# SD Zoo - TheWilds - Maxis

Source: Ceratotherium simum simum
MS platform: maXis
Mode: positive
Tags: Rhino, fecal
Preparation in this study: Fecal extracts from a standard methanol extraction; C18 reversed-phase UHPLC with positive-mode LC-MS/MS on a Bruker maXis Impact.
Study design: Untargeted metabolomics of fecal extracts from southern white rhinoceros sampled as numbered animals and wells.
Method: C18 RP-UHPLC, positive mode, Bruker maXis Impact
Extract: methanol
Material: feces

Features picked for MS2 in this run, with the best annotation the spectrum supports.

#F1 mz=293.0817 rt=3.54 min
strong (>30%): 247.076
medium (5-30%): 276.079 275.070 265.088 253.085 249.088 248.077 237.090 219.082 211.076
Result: Composition C18H13O4+; not identified further. Estimated probability 1.00.
Candidates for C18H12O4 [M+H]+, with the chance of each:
  2,3-bis(4-hydroxyphenyl)cyclohexa-2,5-diene-1,4-dione, O=C1C=CC(=O)C(c2ccc(O)cc2)=C1c1ccc(O)cc1 0.06
  4,5,9-trihydroxy-2-methylbenzo[b]fluoren-10-one, Cc1cc(O)c2c(c1)C=C1C(=O)c3c(O)cccc3C(O)=C12 0.04
  other 0.90
Fragment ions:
  265.088 C17H13O3+
  247.076 C17H11O2+
  219.082 C16H11O+
  211.076 C14H11O2+

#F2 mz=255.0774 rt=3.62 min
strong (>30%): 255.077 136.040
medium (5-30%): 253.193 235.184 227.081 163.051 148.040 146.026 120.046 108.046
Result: C14H11N2O3+; most likely C14H10N2O3 as [M+H]+. No structure assigned. Class: Diazanaphthalenes. Estimated probability 0.96.
Candidates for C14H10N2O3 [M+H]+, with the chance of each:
  O=c1c2cc(O)ccc2ncn1-c1ccc(O)cc1 (in silico) 0.07
  7-hydroxy-3-(4-hydroxyphenyl)quinazolin-4-one, O=c1c2ccc(O)cc2ncn1-c1ccc(O)cc1 0.04
  other 0.89
Fragment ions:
  255.077 C14H11N2O3+ (precursor)
  163.051 C8H7N2O2+
  148.040 C8H6NO2+
  136.040 C7H6NO2+
  120.046 C7H6NO+
  108.046 C6H6NO+

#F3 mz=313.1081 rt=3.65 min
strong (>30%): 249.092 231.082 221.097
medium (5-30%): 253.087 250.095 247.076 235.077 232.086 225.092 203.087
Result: C18H17O5+; most likely C18H16O5 as [M+H]+. No structure assigned. Estimated probability 0.97.
Fragment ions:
  253.087 C16H13O3+
  249.092 C17H13O2+
  247.076 C17H11O2+
  235.077 C16H11O2+
  231.082 C17H11O+
  225.092 C15H13O2+
  221.097 C16H13O+
  203.087 C16H11+
